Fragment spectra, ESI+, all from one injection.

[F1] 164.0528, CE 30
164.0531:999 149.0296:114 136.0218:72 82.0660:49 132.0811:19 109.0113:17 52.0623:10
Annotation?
Likely formula C9H9NS ([M+H]+, ion C9H10NS+). Estimated probability 0.86. Retention time: 12.2 min.
Annotated peaks: 82.0660 C5H8N+ | 109.0113 C6H5S+ | 132.0811 C9H10N+ | 136.0218 C7H6NS+ | 149.0296 C8H7NS+• | 164.0531 C9H10NS+ precursor
Possible structures for C9H9NS [M+H]+ (probability): 2-ethyl-1,3-benzothiazole, CCc1nc2ccccc2s1: 0.21 | something else: 0.79

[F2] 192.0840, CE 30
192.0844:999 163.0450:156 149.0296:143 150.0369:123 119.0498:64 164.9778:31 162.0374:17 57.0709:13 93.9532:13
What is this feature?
Composition C11H14NS+; not identified further. Estimated probability 0.99. Retention time: 12.3 min.
Annotated peaks: 57.0709 C4H9+ | 149.0296 C8H7NS+• | 150.0369 C8H8NS+ | 162.0374 C9H8NS+ | 163.0450 C9H9NS+• | 192.0844 C11H14NS+ precursor

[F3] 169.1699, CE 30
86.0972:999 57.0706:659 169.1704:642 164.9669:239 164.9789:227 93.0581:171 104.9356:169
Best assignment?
Composition C10H21N2+; not identified further. Estimated probability 0.99. Retention time: 12.6 min.
Annotated peaks: 57.0706 C4H9+ | 86.0972 C5H12N+ | 169.1704 C10H21N2+ precursor

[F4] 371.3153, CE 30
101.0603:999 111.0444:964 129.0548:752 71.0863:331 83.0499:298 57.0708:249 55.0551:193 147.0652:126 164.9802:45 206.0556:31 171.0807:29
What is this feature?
Neutral formula C22H42O4 ([M+H]+); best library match Di(2-ethylhexyl) adipate, SMILES CCCCC(CC)COC(=O)CCCCC(=O)OCC(CC)CCCC. Class: Lipids and lipid-like molecules / Fatty Acyls. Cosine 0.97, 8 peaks. Retention time: 12.7 min.
Annotated peaks: 55.0551 C4H7+ | 57.0708 C4H9+ | 71.0863 C5H11+ | 83.0499 C5H7O+ | 101.0603 C5H9O2+ | 111.0444 C6H7O2+ | 129.0548 C6H9O3+ | 147.0652 C6H11O4+

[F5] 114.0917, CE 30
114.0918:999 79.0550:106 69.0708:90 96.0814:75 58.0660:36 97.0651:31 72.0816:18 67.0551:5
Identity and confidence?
Composition C6H12NO+; not identified further. Estimated probability 1.00. Retention time: 12.7 min.
Annotated peaks: 58.0660 C3H8N+ | 67.0551 C5H7+ | 69.0708 C5H9+ | 72.0816 C4H10N+ | 79.0550 C6H7+ | 96.0814 C6H10N+ | 97.0651 C6H9O+ | 114.0918 C6H12NO+ precursor

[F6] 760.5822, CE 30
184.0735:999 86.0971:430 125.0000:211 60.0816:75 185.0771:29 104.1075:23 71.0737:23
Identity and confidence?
phosphatidylcholine; PC 34:1; C42H82NO8P; [M+H]+. Retention time: 12.8 min.
Annotated peaks: 60.0816 C3H10N+ | 86.0971 C5H12N+ | 125.0000 C2H6O4P+ | 184.0735 C5H15NO4P+

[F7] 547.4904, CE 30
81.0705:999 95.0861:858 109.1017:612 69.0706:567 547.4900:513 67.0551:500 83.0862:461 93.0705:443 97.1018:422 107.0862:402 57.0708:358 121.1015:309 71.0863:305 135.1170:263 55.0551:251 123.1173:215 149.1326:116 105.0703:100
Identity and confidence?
Precursor ion composition C36H67OS+; no structure assigned. Retention time: 13.5 min.
Annotated peaks: 55.0551 C4H7+ | 57.0708 C4H9+ | 67.0551 C5H7+ | 69.0706 C5H9+ | 71.0863 C5H11+ | 81.0705 C6H9+ | 83.0862 C6H11+ | 93.0705 C7H9+ | 95.0861 C7H11+ | 97.1018 C7H13+ | 105.0703 C8H9+ | 107.0862 C8H11+ | 109.1017 C8H13+ | 121.1015 C9H13+ | 123.1173 C9H15+ | 135.1170 C10H15+ | 149.1326 C11H17+ | 547.4900 C36H67OS+ precursor

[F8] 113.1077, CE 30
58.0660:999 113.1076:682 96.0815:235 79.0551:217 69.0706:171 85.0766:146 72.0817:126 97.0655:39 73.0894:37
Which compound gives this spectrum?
Likely formula C6H12N2 ([M+H]+, ion C6H13N2+). Estimated probability 0.73. Retention time: 13.7 min.
Annotated peaks: 58.0660 C3H8N+ | 69.0706 C5H9+ | 72.0817 C4H10N+ | 85.0766 C4H9N2+ | 96.0815 C6H10N+ | 113.1076 C6H13N2+ precursor

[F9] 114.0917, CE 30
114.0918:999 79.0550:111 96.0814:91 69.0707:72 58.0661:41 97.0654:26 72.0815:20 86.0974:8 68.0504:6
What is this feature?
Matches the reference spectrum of Caprolactam. Formula C6H11NO, ion [M+H]+, structure O=C1CCCCCN1. The isomer Cyclohexanone oxime (ON=C1CCCCC1) fits about as well. (Lactams). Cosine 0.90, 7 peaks. Retention time: 13.9 min.
Annotated peaks: 68.0504 C4H6N+ | 69.0707 C5H9+ | 72.0815 C4H10N+ | 79.0550 C6H7+ | 86.0974 C5H12N+ | 96.0814 C6H10N+ | 97.0654 C6H9O+ | 114.0918 C6H12NO+ precursor

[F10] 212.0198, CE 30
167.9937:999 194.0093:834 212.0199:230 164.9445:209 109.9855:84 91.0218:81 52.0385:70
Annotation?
Likely formula C9H9NOS2 ([M+H]+, ion C9H10NOS2+). Likely class: Benzothiazoles. Estimated probability 0.94. Retention time: 14.5 min.
Annotated peaks: 91.0218 C3H7OS+ | 167.9937 C7H6NS2+ | 194.0093 C9H8NS2+ | 212.0199 C9H10NOS2+ precursor
Possible structures for C9H9NOS2 [M+H]+ (probability): 2-(1,3-benzothiazol-2-ylsulfanyl)ethanol, OCCSc1nc2ccccc2s1: 0.24 | 1-(1,3-benzothiazol-2-ylsulfanyl)ethanol, CC(O)Sc1nc2ccccc2s1: 0.15 | 3-(1-hydroxyethyl)-1,3-benzothiazole-2-thione, CC(O)n1c(=S)sc2ccccc21: 0.05 | something else: 0.56

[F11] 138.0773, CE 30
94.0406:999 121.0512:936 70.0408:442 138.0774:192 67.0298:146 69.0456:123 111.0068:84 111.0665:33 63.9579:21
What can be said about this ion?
Likely formula C5H7N5 ([M+H]+, ion C5H8N5+). Estimated probability 0.73. Retention time: 14.6 min.
Annotated peaks: 67.0298 C3H3N2+ | 69.0456 C3H5N2+ | 94.0406 C4H4N3+ | 121.0512 C5H5N4+ | 138.0774 C5H8N5+ precursor

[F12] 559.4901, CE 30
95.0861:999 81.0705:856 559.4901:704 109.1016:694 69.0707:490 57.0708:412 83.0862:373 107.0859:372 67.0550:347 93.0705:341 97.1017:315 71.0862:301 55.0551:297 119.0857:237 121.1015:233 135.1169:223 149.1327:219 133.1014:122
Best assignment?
Best formula C37H66OS as [M+H]+; not identified further. Retention time: 14.7 min.
Annotated peaks: 55.0551 C4H7+ | 57.0708 C4H9+ | 67.0550 C5H7+ | 69.0707 C5H9+ | 71.0862 C5H11+ | 81.0705 C6H9+ | 83.0862 C6H11+ | 93.0705 C7H9+ | 95.0861 C7H11+ | 97.1017 C7H13+ | 107.0859 C8H11+ | 109.1016 C8H13+ | 119.0857 C9H11+ | 121.1015 C9H13+ | 133.1014 C10H13+ | 135.1169 C10H15+ | 149.1327 C11H17+ | 559.4901 C37H67OS+ precursor

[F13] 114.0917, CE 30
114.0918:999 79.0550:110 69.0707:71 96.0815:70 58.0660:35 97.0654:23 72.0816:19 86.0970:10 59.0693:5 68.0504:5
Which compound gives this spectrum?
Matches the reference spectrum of Caprolactam. Formula C6H11NO, ion [M+H]+, structure O=C1CCCCCN1. Alternative with the same formula: Cyclohexanone oxime (ON=C1CCCCC1). Class: Lactams. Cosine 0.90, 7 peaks. Retention time: 14.9 min.
Annotated peaks: 68.0504 C4H6N+ | 69.0707 C5H9+ | 72.0816 C4H10N+ | 79.0550 C6H7+ | 86.0970 C5H12N+ | 96.0815 C6H10N+ | 97.0654 C6H9O+ | 114.0918 C6H12NO+ precursor

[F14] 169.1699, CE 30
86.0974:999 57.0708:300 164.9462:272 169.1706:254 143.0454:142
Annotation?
Composition C10H21N2+; not identified further. Likely class: Organonitrogen compounds. Estimated probability 0.99. Retention time: 14.9 min.
Annotated peaks: 57.0708 C4H9+ | 86.0974 C5H12N+ | 169.1706 C10H21N2+ precursor

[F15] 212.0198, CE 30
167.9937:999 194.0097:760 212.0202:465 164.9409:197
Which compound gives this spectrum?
Likely formula C9H9NOS2 ([M+H]+, ion C9H10NOS2+). Likely class: Benzothiazoles. Estimated probability 0.95. Retention time: 15.0 min.
Annotated peaks: 167.9937 C7H6NS2+ | 194.0097 C9H8NS2+ | 212.0202 C9H10NOS2+ precursor
Possible structures for C9H9NOS2 [M+H]+ (probability): 2-(1,3-benzothiazol-2-ylsulfanyl)ethanol, OCCSc1nc2ccccc2s1: 0.28 | 1-(1,3-benzothiazol-2-ylsulfanyl)ethanol, CC(O)Sc1nc2ccccc2s1: 0.07 | 3-(1-hydroxyethyl)-1,3-benzothiazole-2-thione, CC(O)n1c(=S)sc2ccccc21: 0.04 | something else: 0.61

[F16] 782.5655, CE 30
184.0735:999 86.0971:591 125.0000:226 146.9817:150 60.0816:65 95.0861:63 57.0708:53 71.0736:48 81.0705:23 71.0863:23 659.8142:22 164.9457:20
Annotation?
Composition C42H82NNaO8P+; not identified further. Likely class: Glycerophospholipids. Estimated probability 0.95. Retention time: 15.2 min.
Annotated peaks: 57.0708 C4H9+ | 60.0816 C3H10N+ | 86.0971 C5H12N+ | 95.0861 C7H11+ | 146.9817 C2H5NaO4P+

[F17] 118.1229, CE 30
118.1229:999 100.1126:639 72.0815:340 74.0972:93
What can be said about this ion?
Composition C6H16NO+; not identified further. Likely class: Organonitrogen compounds. May be an in-source fragment. Estimated probability 1.00. Retention time: 15.5 min.
Annotated peaks: 72.0815 C4H10N+ | 74.0972 C4H12N+ | 100.1126 C6H14N+ | 118.1229 C6H16NO+ precursor

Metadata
Species: Homo sapiens
Acquired on: Thermo Q Exactive Orbitrap
Strain: 5637 bladder cancer cell line
Time: 24 h
Material: cultured cells
Method: positive mode, reversed phase
Run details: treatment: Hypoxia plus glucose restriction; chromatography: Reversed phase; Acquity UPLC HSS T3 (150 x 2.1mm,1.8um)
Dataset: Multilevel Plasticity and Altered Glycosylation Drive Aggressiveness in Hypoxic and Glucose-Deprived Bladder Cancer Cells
